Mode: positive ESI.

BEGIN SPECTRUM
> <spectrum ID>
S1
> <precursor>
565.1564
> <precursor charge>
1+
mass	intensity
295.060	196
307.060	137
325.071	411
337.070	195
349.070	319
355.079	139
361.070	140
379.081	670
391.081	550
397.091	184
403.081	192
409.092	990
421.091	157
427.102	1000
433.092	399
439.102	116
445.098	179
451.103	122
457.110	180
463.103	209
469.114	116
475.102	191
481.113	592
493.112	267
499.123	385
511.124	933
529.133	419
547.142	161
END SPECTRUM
Putatively Isoschaftoside (C26H28O14, [M+H]+): O=c1cc(-c2ccc(O)cc2)oc2c(C3OC(CO)C(O)C(O)C3O)c(O)c(C3OCC(O)C(O)C3O)c(O)c12 Alternative with the same formula: Schaftoside (O=c1cc(-c2ccc(O)cc2)oc2c(C3OCC(O)C(O)C3O)c(O)c(C3OC(CO)C(O)C(O)C3O)c(O)c12). Compound class: Phenylpropanoids and polyketides > Flavonoids. RT = 317 s.
Peaks:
  529.133 = C26H25O12+ loss of 2 H2O
  511.124 = C26H23O11+ loss of 3 H2O
  499.123 = C25H23O11+ loss of CH6O3
  493.112 = C26H21O10+ loss of H8O4
  481.113 = C25H21O10+ loss of CH8O4
  475.102 = C26H19O9+ loss of H10O5
  469.114 = C24H21O10+ loss of C2H8O4
  463.103 = C25H19O9+
  451.103 = C24H19O9+
  445.098 = C18H21O13+
  439.102 = C23H19O9+
  433.092 = C24H17O8+
  427.102 = C22H19O9+
  403.081 = C23H15O7+
  397.091 = C21H17O8+
  325.071 = C18H13O6+
  307.060 = C18H11O5+
  295.060 = C17H11O5+

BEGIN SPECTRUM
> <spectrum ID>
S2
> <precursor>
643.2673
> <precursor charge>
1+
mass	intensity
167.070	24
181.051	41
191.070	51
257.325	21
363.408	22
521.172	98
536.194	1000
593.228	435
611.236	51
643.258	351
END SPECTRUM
No confident match or formula. RT = 318 s

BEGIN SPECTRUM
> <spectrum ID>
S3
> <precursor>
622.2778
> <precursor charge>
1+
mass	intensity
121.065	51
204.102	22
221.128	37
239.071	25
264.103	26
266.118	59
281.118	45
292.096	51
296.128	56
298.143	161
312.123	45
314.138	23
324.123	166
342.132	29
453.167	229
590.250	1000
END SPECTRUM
Unknown. RT = 313 s

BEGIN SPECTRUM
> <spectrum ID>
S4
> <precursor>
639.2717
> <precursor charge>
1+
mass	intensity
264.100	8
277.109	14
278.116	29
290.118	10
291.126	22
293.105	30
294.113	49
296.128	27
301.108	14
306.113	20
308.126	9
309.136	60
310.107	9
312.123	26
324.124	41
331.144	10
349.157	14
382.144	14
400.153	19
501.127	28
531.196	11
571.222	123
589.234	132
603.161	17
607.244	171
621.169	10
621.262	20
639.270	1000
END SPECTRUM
Unassigned. RT = 314 s

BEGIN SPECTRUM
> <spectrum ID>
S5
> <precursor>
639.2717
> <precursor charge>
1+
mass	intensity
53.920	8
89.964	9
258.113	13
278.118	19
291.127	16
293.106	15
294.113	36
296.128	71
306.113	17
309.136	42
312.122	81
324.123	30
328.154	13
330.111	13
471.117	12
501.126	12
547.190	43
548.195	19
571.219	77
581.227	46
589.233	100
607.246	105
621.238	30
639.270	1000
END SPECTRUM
No annotation. RT = 317 s

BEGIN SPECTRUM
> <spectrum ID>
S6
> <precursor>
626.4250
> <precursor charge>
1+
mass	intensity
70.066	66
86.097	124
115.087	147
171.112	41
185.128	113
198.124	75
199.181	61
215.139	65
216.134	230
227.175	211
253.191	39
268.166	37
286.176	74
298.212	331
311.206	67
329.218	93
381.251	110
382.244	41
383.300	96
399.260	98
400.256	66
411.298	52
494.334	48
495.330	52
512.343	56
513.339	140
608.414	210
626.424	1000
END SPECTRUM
Likely formula C30H55N7O7 ([M+H]+, ion C30H56N7O7+). Likely class: Carboxylic acids and derivatives. Estimated probability 0.94. RT = 320 s.
Peaks:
  626.424 = C30H56N7O7+ precursor
  608.414 = C30H54N7O6+ loss of H2O
  513.339 = C24H45N6O6+
  512.343 = C25H46N5O6+
  495.330 = C24H43N6O5+
  494.334 = C25H44N5O5+
  411.298 = C21H39N4O4+
  400.256 = C18H34N5O5+
  383.300 = C18H37N7O2+•
  382.244 = C18H32N5O4+
  381.251 = C19H33N4O4+
  329.218 = C15H29N4O4+
  311.206 = C14H31O7+
  298.212 = C15H28N3O3+
  286.176 = C13H24N3O4+
  268.166 = C13H22N3O3+
  253.191 = C14H25N2O2+
  227.175 = C12H23N2O2+
  216.134 = C9H18N3O3+
  215.139 = C10H19N2O3+
  199.181 = C11H23N2O+
  198.124 = C9H16N3O2+
  185.128 = C9H17N2O2+
  171.112 = C8H15N2O2+
  115.087 = C5H11N2O+
  86.097 = C5H12N+
  70.066 = C4H8N+

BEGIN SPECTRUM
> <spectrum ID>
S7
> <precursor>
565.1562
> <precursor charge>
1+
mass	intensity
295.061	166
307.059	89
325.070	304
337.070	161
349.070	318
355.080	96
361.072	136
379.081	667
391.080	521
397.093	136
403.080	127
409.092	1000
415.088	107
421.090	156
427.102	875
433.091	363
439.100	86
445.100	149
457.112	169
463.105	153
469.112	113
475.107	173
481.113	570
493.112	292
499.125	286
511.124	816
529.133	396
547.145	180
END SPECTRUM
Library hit: Isoschaftoside; C26H28O14; [M+H]+; O=c1cc(-c2ccc(O)cc2)oc2c(C3OC(CO)C(O)C(O)C3O)c(O)c(C3OCC(O)C(O)C3O)c(O)c12. The isomer Schaftoside (O=c1cc(-c2ccc(O)cc2)oc2c(C3OCC(O)C(O)C3O)c(O)c(C3OC(CO)C(O)C(O)C3O)c(O)c12) fits about as well. Class: Phenylpropanoids and polyketides / Flavonoids. RT = 316 s.
Peaks:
  529.133 = C26H25O12+ loss of 2 H2O
  511.124 = C26H23O11+ loss of 3 H2O
  499.125 = C25H23O11+ loss of CH6O3
  493.112 = C26H21O10+ loss of H8O4
  481.113 = C25H21O10+ loss of CH8O4
  469.112 = C24H21O10+ loss of C2H8O4
  457.112 = C23H21O10+
  427.102 = C22H19O9+
  337.070 = C19H13O6+
  325.070 = C18H13O6+
  295.061 = C17H11O5+

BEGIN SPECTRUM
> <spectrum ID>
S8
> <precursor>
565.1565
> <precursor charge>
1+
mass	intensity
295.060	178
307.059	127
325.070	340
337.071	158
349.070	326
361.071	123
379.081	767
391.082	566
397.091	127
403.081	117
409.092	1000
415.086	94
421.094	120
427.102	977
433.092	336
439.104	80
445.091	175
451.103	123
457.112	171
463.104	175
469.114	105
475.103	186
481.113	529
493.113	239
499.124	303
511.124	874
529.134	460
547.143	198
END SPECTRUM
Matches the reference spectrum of Isoschaftoside. Formula C26H28O14, ion [M+H]+, structure O=c1cc(-c2ccc(O)cc2)oc2c(C3OC(CO)C(O)C(O)C3O)c(O)c(C3OCC(O)C(O)C3O)c(O)c12. Ambiguous: Schaftoside (O=c1cc(-c2ccc(O)cc2)oc2c(C3OCC(O)C(O)C3O)c(O)c(C3OC(CO)C(O)C(O)C3O)c(O)c12) fits too. Class: Flavonoids. RT = 314 s.
Peaks:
  529.134 = C26H25O12+ loss of 2 H2O
  511.124 = C26H23O11+ loss of 3 H2O
  499.124 = C25H23O11+ loss of CH6O3
  493.113 = C26H21O10+ loss of H8O4
  481.113 = C25H21O10+ loss of CH8O4
  475.103 = C26H19O9+ loss of H10O5
  469.114 = C24H21O10+ loss of C2H8O4
  463.104 = C25H19O9+
  457.112 = C23H21O10+
  451.103 = C24H19O9+
  439.104 = C23H19O9+
  433.092 = C24H17O8+
  427.102 = C22H19O9+
  403.081 = C23H15O7+
  397.091 = C21H17O8+
  337.071 = C19H13O6+
  325.070 = C18H13O6+
  307.059 = C18H11O5+
  295.060 = C17H11O5+

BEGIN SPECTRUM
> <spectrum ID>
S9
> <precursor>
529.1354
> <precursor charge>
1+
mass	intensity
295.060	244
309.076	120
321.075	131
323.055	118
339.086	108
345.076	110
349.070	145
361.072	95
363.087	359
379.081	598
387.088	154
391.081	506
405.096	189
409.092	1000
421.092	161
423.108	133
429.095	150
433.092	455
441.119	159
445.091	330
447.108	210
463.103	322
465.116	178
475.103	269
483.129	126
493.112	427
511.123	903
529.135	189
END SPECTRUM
The ion is C26H25O12+. Estimated probability 0.93. RT = 315 s.
Peaks:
  529.135 = C26H25O12+ precursor
  511.123 = C26H23O11+ loss of H2O
  493.112 = C26H21O10+ loss of 2 H2O
  483.129 = C25H23O10+ loss of CH2O2
  475.103 = C26H19O9+ loss of 3 H2O
  463.103 = C25H19O9+ loss of CH6O3
  447.108 = C25H19O8+ loss of CH6O4
  445.091 = C25H17O8+ loss of CH8O4
  441.119 = C23H21O9+ loss of C3H4O3
  433.092 = C24H17O8+ loss of C2H8O4
  423.108 = C23H19O8+
  421.092 = C23H17O8+
  409.092 = C22H17O8+
  391.081 = C22H15O7+
  387.088 = C23H15O6+
  379.081 = C21H15O7+
  363.087 = C21H15O6+
  349.070 = C20H13O6+
  345.076 = C21H13O5+
  339.086 = C19H15O6+
  323.055 = C18H11O6+
  321.075 = C19H13O5+
  309.076 = C18H13O5+
  295.060 = C17H11O5+

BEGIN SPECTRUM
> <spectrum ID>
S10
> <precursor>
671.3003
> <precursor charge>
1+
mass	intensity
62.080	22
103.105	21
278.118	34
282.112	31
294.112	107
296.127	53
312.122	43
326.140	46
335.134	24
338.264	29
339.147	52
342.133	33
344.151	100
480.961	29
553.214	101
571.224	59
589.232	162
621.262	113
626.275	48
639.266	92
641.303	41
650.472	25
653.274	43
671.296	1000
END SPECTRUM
No annotation. RT = 316 s

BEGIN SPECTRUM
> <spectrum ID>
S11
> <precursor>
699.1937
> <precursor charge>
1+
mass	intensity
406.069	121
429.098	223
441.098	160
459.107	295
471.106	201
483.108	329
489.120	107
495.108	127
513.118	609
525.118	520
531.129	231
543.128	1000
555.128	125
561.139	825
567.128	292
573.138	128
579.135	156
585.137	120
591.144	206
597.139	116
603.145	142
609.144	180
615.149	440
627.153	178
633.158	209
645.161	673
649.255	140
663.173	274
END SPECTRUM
Unknown. RT = 314 s

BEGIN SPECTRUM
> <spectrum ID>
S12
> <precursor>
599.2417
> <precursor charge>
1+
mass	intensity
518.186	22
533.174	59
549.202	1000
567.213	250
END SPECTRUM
Unassigned. RT = 315 s

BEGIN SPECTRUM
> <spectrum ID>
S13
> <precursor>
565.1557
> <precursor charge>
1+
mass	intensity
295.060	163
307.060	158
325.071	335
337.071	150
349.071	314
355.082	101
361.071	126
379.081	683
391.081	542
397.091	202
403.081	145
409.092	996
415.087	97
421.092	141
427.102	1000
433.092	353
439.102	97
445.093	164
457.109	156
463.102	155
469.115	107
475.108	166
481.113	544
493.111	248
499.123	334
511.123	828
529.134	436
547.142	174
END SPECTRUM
[M+H]+ of Isoschaftoside (C26H28O14); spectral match. O=c1cc(-c2ccc(O)cc2)oc2c(C3OC(CO)C(O)C(O)C3O)c(O)c(C3OCC(O)C(O)C3O)c(O)c12 Ambiguous: Schaftoside (O=c1cc(-c2ccc(O)cc2)oc2c(C3OCC(O)C(O)C3O)c(O)c(C3OC(CO)C(O)C(O)C3O)c(O)c12) fits too. Belongs to Phenylpropanoids and polyketides > Flavonoids. RT = 319 s.
Peaks:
  529.134 = C26H25O12+ loss of 2 H2O
  511.123 = C26H23O11+ loss of 3 H2O
  499.123 = C25H23O11+ loss of CH6O3
  481.113 = C25H21O10+ loss of CH8O4
  475.108 = C19H23O14+ loss of C7H6
  469.115 = C24H21O10+ loss of C2H8O4
  463.102 = C25H19O9+
  445.093 = C25H17O8+
  439.102 = C23H19O9+
  433.092 = C24H17O8+
  427.102 = C22H19O9+
  421.092 = C23H17O8+
  403.081 = C23H15O7+
  397.091 = C21H17O8+
  355.082 = C19H15O7+
  337.071 = C19H13O6+
  325.071 = C18H13O6+
  307.060 = C18H11O5+
  295.060 = C17H11O5+

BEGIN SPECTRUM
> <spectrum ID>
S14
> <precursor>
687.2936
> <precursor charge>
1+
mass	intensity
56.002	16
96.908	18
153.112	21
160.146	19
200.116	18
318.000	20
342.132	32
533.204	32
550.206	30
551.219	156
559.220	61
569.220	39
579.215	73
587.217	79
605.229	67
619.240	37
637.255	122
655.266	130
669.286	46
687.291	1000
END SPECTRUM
No annotation. RT = 313 s

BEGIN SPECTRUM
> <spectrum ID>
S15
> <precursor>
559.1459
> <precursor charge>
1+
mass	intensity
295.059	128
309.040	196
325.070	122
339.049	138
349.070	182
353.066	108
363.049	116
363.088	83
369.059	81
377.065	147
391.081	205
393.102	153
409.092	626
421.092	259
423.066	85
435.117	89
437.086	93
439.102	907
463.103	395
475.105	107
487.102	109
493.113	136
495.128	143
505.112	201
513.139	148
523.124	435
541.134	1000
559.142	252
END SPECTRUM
C18H21F2N10O9+ fits the precursor and fragments; [M+H]+ of C18H20F2N10O9. Structure not assigned. RT = 316 s.
Peaks:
  559.142 = C18H21F2N10O9+ precursor
  541.134 = C18H19F2N10O8+ loss of H2O
  523.124 = C18H17F2N10O7+ loss of 2 H2O
  513.139 = C17H19F2N10O7+ loss of CH2O2
  495.128 = C14H19F2N9O9+•
  493.113 = C17H15F2N10O6+ loss of CH6O3
  475.105 = C17H13F2N10O5+ loss of CH8O4
  435.117 = C16H16FN8O6+
  423.066 = C13H11N8O9+
  363.088 = C12H9F2N10O2+
  353.066 = C9H11F2N6O7+
  339.049 = C11H8FN6O6+
  325.070 = C8H11F2N6O6+

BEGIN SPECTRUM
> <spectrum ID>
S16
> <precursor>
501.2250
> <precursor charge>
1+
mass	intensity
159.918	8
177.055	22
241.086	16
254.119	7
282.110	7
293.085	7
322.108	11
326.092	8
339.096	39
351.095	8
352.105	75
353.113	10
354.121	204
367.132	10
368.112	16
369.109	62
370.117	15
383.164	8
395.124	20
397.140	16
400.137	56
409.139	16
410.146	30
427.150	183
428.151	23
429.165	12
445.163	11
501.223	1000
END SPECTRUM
No confident match or formula. RT = 315 s

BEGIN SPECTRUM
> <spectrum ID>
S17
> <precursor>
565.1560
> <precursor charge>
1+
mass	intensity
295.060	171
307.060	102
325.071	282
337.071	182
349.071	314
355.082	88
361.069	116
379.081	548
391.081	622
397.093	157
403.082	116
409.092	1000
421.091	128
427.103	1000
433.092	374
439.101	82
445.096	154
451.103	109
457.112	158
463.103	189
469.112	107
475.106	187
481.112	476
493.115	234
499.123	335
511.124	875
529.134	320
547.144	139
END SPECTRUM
[M+H]+ of Isoschaftoside (C26H28O14); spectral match. O=c1cc(-c2ccc(O)cc2)oc2c(C3OC(CO)C(O)C(O)C3O)c(O)c(C3OCC(O)C(O)C3O)c(O)c12 Ambiguous: Schaftoside (O=c1cc(-c2ccc(O)cc2)oc2c(C3OCC(O)C(O)C3O)c(O)c(C3OC(CO)C(O)C(O)C3O)c(O)c12) fits too. Belongs to Phenylpropanoids and polyketides / Flavonoids. RT = 315 s.
Peaks:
  529.134 = C26H25O12+ loss of 2 H2O
  511.124 = C26H23O11+ loss of 3 H2O
  499.123 = C25H23O11+ loss of CH6O3
  493.115 = C26H21O10+ loss of H8O4
  481.112 = C25H21O10+ loss of CH8O4
  463.103 = C25H19O9+
  451.103 = C24H19O9+
  433.092 = C24H17O8+
  427.103 = C22H19O9+
  421.091 = C23H17O8+
  403.082 = C23H15O7+
  397.093 = C21H17O8+
  355.082 = C19H15O7+
  337.071 = C19H13O6+
  325.071 = C18H13O6+
  307.060 = C18H11O5+
  295.060 = C17H11O5+

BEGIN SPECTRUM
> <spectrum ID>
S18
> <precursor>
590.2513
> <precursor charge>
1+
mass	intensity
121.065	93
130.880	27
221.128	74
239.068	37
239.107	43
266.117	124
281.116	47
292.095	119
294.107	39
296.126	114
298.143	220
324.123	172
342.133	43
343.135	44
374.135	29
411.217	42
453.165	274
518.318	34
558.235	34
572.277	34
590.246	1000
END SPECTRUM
No annotation. RT = 314 s

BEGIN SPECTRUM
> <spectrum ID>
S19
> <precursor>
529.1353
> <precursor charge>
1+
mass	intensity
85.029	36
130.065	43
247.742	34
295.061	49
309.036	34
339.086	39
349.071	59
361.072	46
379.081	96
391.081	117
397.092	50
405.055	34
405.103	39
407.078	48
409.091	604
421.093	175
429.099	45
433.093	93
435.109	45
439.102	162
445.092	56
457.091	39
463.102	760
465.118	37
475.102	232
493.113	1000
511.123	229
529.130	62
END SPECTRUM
No confident match or formula. RT = 319 s

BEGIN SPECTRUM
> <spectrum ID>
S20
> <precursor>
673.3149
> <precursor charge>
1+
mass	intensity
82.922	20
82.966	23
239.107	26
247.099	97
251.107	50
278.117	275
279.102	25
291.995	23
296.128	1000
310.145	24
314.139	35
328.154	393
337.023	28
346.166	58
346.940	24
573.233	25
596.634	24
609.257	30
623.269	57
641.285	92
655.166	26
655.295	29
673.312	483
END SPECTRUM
No confident match or formula. RT = 315 s

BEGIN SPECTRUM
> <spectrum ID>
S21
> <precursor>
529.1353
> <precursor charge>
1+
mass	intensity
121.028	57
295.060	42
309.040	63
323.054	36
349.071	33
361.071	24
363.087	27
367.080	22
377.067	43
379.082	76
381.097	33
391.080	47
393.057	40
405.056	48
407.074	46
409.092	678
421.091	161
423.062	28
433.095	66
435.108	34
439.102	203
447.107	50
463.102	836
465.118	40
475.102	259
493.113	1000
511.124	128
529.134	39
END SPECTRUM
No confident match or formula. RT = 318 s

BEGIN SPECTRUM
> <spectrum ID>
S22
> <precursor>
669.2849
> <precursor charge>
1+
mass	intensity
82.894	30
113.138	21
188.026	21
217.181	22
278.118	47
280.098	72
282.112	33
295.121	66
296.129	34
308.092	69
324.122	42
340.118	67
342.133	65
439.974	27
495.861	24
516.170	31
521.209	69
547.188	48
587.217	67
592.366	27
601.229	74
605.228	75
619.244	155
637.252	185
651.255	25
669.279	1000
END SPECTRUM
Unknown. RT = 320 s

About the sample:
Source: Erythrina herbacea
MS platform: Orbitrap Fusion
Study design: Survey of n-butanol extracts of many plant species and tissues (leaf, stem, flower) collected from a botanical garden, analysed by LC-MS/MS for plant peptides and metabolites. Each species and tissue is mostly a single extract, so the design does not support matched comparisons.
Setting: botanical garden, adult live plants
Dataset: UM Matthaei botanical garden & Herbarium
